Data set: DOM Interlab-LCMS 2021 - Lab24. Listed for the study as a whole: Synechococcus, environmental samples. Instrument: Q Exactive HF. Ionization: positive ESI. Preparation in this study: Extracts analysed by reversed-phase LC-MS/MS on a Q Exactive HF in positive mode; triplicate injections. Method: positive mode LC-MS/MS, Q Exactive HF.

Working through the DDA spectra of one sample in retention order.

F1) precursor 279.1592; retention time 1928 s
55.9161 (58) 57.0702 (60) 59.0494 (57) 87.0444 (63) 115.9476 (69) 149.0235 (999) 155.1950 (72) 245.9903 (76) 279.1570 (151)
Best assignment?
C16H23O4+; most likely C16H22O4 as [M+H]+. No structure assigned. Likely class: Benzene and substituted derivatives. Estimated probability 0.97.
Annotated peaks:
  57.0702: C4H9+
  59.0494: C3H7O+
  87.0444: C4H7O2+
  149.0235: C8H5O3+
  279.1570: precursor
Structure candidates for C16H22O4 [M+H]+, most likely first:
  Dibutyl phthalate, CCCCOC(=O)c1ccccc1C(=O)OCCCC: 0.30
  Diisobutyl phthalate, CC(C)COC(=O)c1ccccc1C(=O)OCC(C)C: 0.16
  something else: 0.54

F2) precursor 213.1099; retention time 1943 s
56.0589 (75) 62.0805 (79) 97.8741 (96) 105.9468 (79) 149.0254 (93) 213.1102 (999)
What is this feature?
Unassigned.

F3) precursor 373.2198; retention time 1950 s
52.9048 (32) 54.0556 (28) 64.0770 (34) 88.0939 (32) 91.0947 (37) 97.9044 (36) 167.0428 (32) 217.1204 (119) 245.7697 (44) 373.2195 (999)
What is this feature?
Not annotated.

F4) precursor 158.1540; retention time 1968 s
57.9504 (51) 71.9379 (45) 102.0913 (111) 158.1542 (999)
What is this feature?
C9H20NO+; most likely C9H19NO as [M+H]+. No structure assigned. Estimated probability 0.90.
Annotated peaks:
  102.0913: C5H12NO+ (loss of C4H8)
  158.1542: precursor

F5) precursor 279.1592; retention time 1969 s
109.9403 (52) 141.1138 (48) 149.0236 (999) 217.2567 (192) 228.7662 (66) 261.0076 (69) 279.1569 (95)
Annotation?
C16H23O4+; most likely C16H22O4 as [M+H]+. No structure assigned. Likely class: Benzene and substituted derivatives. Estimated probability 0.95.
Annotated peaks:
  149.0236: C8H5O3+
  279.1569: precursor
Structure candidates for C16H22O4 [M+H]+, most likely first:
  Diisobutyl phthalate, CC(C)COC(=O)c1ccccc1C(=O)OCC(C)C: 0.13
  Dibutyl phthalate, CCCCOC(=O)c1ccccc1C(=O)OCCCC: 0.06
  Octyl hydrogen phthalate, CCCCCCCCOC(=O)c1ccccc1C(=O)O: 0.06
  something else: 0.75

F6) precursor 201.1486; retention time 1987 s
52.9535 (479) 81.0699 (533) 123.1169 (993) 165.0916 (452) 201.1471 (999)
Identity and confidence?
Ion formula C11H21O3+; adduct and structure open. Estimated probability 0.91.
Annotated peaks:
  81.0699: C6H9+
  123.1169: C9H15+ (loss of C2H6O3)
  201.1471: precursor

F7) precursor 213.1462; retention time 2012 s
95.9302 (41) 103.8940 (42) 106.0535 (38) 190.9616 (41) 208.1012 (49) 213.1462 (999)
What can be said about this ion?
Unassigned.

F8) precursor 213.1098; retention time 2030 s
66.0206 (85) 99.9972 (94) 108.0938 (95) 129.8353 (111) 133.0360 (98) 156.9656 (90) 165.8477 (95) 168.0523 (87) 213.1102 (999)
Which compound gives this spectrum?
No confident match or formula.

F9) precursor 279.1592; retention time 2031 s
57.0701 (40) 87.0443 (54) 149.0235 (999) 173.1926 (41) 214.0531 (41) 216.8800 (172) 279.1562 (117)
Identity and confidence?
C16H23O4+; most likely C16H22O4 as [M+H]+. No structure assigned. Likely class: Benzene and substituted derivatives. Estimated probability 0.96.
Annotated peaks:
  57.0701: C4H9+
  87.0443: C4H7O2+
  149.0235: C8H5O3+
  279.1562: precursor
Structure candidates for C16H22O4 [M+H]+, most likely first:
  Dibutyl phthalate, CCCCOC(=O)c1ccccc1C(=O)OCCCC: 0.30
  Diisobutyl phthalate, CC(C)COC(=O)c1ccccc1C(=O)OCC(C)C: 0.15
  something else: 0.55

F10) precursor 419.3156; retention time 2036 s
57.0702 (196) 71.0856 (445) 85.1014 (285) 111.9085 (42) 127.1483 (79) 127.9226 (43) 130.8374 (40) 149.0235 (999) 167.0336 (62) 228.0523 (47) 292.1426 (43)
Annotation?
Precursor ion composition C26H43O4+; no structure assigned.
Annotated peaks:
  57.0702: C4H9+
  71.0856: C5H11+
  85.1014: C6H13+
  127.1483: C9H19+
  149.0235: C8H5O3+
  167.0336: C8H7O4+

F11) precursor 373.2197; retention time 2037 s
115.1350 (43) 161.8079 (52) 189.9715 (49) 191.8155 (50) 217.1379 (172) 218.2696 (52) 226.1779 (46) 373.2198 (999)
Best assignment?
Unassigned.

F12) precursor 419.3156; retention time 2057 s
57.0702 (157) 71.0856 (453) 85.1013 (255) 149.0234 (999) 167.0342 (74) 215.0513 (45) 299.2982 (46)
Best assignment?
Precursor ion composition C26H43O4+; no structure assigned.
Annotated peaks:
  57.0702: C4H9+
  71.0856: C5H11+
  85.1013: C6H13+
  149.0234: C8H5O3+
  167.0342: C8H7O4+

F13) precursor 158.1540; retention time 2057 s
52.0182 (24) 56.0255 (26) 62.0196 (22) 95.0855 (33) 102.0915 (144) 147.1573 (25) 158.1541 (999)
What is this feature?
C9H20NO+; most likely C9H19NO as [M+H]+. No structure assigned. Estimated probability 0.94.
Annotated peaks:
  95.0855: C7H11+ (loss of C2H9NO)
  102.0915: C5H12NO+ (loss of C4H8)
  158.1541: precursor

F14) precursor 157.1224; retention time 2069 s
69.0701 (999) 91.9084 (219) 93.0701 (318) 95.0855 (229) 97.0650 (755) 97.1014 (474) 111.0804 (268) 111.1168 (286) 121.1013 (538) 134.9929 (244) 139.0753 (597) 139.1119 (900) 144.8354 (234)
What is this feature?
C9H17O2+; most likely C9H16O2 as [M+H]+. No structure assigned. Likely class: Lactones. Estimated probability 0.98.
Annotated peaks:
  69.0701: C5H9+ (loss of C4H8O2)
  93.0701: C7H9+ (loss of C2H8O2)
  95.0855: C7H11+ (loss of C2H6O2)
  97.0650: C6H9O+ (loss of C3H8O)
  97.1014: C7H13+ (loss of C2H4O2)
  111.0804: C7H11O+ (loss of C2H6O)
  111.1168: C8H15+ (loss of CH2O2)
  121.1013: C9H13+ (loss of 2 H2O)
  139.1119: C9H15O+ (loss of H2O)
Structure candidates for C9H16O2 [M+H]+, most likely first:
  Hept-trans-2-en-1-yl acetate, CCCCC=CCOC(C)=O: 0.25
  Allyl hexanoate, C=CCOC(=O)CCCCC: 0.08
  hex-2-en-1-yl propanoate, CCCC=CCOC(=O)CC: 0.05
  Delta-nonalactone, CCCCC1CCCC(=O)O1: 0.04
  something else: 0.58

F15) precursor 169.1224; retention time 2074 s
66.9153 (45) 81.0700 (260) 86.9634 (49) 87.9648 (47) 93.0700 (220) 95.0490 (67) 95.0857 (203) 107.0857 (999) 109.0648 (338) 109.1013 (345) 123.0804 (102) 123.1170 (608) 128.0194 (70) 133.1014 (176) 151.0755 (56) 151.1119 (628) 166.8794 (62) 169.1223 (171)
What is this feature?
C10H17O2+; most likely C10H16O2 as [M+H]+. No structure assigned. Estimated probability 0.94.
Annotated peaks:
  81.0700: C6H9+ (loss of C4H8O2)
  93.0700: C7H9+ (loss of C3H8O2)
  95.0490: C6H7O+ (loss of C4H10O)
  95.0857: C7H11+ (loss of C3H6O2)
  107.0857: C8H11+ (loss of C2H6O2)
  109.0648: C7H9O+ (loss of C3H8O)
  109.1013: C8H13+ (loss of C2H4O2)
  123.0804: C8H11O+ (loss of C2H6O)
  123.1170: C9H15+ (loss of CH2O2)
  133.1014: C10H13+ (loss of 2 H2O)
  151.1119: C10H15O+ (loss of H2O)
  169.1223: precursor

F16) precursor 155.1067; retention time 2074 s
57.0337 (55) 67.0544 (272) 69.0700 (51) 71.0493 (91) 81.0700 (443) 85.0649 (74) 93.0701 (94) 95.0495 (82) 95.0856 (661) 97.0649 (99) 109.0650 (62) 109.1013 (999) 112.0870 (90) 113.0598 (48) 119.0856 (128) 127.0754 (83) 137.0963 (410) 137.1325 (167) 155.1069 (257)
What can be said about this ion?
Ion formula C9H15O2+; adduct and structure open. Estimated probability 1.00.
Annotated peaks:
  57.0337: C3H5O+ (loss of C6H10O)
  67.0544: C5H7+ (loss of C4H8O2)
  69.0700: C5H9+ (loss of C4H6O2)
  71.0493: C4H7O+ (loss of C5H8O)
  81.0700: C6H9+ (loss of C3H6O2)
  85.0649: C5H9O+ (loss of C4H6O)
  93.0701: C7H9+ (loss of C2H6O2)
  95.0495: C6H7O+ (loss of C3H8O)
  95.0856: C7H11+ (loss of C2H4O2)
  97.0649: C6H9O+ (loss of C3H6O)
  109.0650: C7H9O+ (loss of C2H6O)
  109.1013: C8H13+ (loss of CH2O2)
  113.0598: C6H9O2+ (loss of C3H6)
  119.0856: C9H11+ (loss of 2 H2O)
  127.0754: C7H11O2+ (loss of C2H4)
  137.0963: C9H13O+ (loss of H2O)
  155.1069: precursor

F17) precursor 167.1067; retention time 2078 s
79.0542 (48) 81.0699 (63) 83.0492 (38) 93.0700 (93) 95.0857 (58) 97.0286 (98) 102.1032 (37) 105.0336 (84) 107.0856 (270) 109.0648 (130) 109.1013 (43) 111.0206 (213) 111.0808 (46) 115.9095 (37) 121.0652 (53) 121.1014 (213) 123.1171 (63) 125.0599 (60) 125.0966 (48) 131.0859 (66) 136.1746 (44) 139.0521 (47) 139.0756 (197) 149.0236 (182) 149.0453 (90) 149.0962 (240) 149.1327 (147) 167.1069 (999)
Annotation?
Ion formula C10H15O2+; adduct and structure open. Estimated probability 1.00.
Annotated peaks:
  79.0542: C6H7+ (loss of C4H8O2)
  81.0699: C6H9+ (loss of C4H6O2)
  83.0492: C5H7O+ (loss of C5H8O)
  93.0700: C7H9+ (loss of C3H6O2)
  95.0857: C7H11+ (loss of C3H4O2)
  97.0286: C5H5O2+ (loss of C5H10)
  105.0336: C7H5O+ (loss of C3H10O)
  107.0856: C8H11+ (loss of C2H4O2)
  109.0648: C7H9O+ (loss of C3H6O)
  109.1013: C8H13+ (loss of C2H2O2)
  111.0808: C7H11O+ (loss of C3H4O)
  121.0652: C8H9O+ (loss of C2H6O)
  121.1014: C9H13+ (loss of CH2O2)
  123.1171: C9H15+ (loss of CO2)
  125.0599: C7H9O2+ (loss of C3H6)
  125.0966: C8H13O+ (loss of C2H2O)
  131.0859: C10H11+ (loss of 2 H2O)
  139.0756: C8H11O2+ (loss of C2H4)
  149.0962: C10H13O+ (loss of H2O)
  167.1069: precursor

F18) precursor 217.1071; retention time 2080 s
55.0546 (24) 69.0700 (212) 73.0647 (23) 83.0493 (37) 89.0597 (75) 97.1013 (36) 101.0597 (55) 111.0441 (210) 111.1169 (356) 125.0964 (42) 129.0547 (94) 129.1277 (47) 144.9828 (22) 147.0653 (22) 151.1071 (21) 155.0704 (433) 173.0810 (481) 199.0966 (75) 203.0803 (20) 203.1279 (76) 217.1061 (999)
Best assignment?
Tentative composition C10H17O5+. Estimated probability 0.82.
Annotated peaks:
  55.0546: C4H7+
  69.0700: C5H9+
  73.0647: C4H9O+
  83.0493: C5H7O+
  89.0597: C4H9O2+
  97.1013: C7H13+
  101.0597: C5H9O2+
  111.0441: C6H7O2+
  111.1169: C8H15+
  125.0964: C8H13O+ (loss of C2H4O4)
  129.0547: C6H9O3+ (loss of C4H8O2)
  129.1277: C8H17O+ (loss of C2O4)
  147.0653: C6H11O4+ (loss of C4H6O)
  155.0704: C8H11O3+ (loss of C2H6O2)
  173.0810: C8H13O4+ (loss of C2H4O)
  199.0966: C10H15O4+ (loss of H2O)
  217.1061: precursor

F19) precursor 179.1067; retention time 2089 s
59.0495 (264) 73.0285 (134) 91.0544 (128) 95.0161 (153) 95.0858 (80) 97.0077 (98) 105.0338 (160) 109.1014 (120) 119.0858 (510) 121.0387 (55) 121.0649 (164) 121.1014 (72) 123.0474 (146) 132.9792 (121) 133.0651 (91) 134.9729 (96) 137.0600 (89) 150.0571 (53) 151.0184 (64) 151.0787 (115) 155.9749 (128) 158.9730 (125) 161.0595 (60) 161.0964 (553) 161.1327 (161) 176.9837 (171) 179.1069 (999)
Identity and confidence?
C11H15O2+; most likely C11H14O2 as [M+H]+. No structure assigned. Estimated probability 0.92.
Annotated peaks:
  59.0495: C3H7O+
  73.0285: C3H5O2+
  91.0544: C7H7+ (loss of C4H8O2)
  95.0858: C7H11+ (loss of C4H4O2)
  105.0338: C7H5O+ (loss of C4H10O)
  109.1014: C8H13+ (loss of C3H2O2)
  119.0858: C9H11+ (loss of C2H4O2)
  121.0649: C8H9O+ (loss of C3H6O)
  121.1014: C9H13+ (loss of C2H2O2)
  133.0651: C9H9O+ (loss of C2H6O)
  137.0600: C8H9O2+ (loss of C3H6)
  161.0964: C11H13O+ (loss of H2O)
  179.1069: precursor

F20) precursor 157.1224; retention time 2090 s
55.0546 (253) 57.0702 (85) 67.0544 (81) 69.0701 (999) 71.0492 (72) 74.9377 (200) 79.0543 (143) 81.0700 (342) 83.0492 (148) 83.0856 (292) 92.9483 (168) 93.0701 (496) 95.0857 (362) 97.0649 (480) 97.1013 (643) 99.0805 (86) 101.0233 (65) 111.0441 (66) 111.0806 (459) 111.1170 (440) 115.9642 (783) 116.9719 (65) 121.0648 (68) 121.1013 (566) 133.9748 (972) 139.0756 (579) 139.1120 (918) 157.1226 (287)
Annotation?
C9H17O2+; most likely C9H16O2 as [M+H]+. No structure assigned. Likely class: Lactones. Estimated probability 0.93.
Annotated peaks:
  55.0546: C4H7+
  57.0702: C4H9+
  67.0544: C5H7+ (loss of C4H10O2)
  69.0701: C5H9+ (loss of C4H8O2)
  71.0492: C4H7O+ (loss of C5H10O)
  79.0543: C6H7+ (loss of C3H10O2)
  81.0700: C6H9+ (loss of C3H8O2)
  83.0492: C5H7O+ (loss of C4H10O)
  83.0856: C6H11+ (loss of C3H6O2)
  93.0701: C7H9+ (loss of C2H8O2)
  95.0857: C7H11+ (loss of C2H6O2)
  97.0649: C6H9O+ (loss of C3H8O)
  97.1013: C7H13+ (loss of C2H4O2)
  99.0805: C6H11O+ (loss of C3H6O)
  111.0806: C7H11O+ (loss of C2H6O)
  111.1170: C8H15+ (loss of CH2O2)
  121.1013: C9H13+ (loss of 2 H2O)
  139.1120: C9H15O+ (loss of H2O)
  157.1226: precursor
Structure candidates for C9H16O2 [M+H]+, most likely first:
  Delta-nonalactone, CCCCC1CCCC(=O)O1: 0.10
  Allyl hexanoate, C=CCOC(=O)CCCCC: 0.08
  Hept-trans-2-en-1-yl acetate, CCCCC=CCOC(C)=O: 0.06
  8-ethyloxocan-2-one, CCC1CCCCCC(=O)O1: 0.06
  -Nonanolactone, CCCCCC1CCC(=O)O1: 0.05
  something else: 0.65
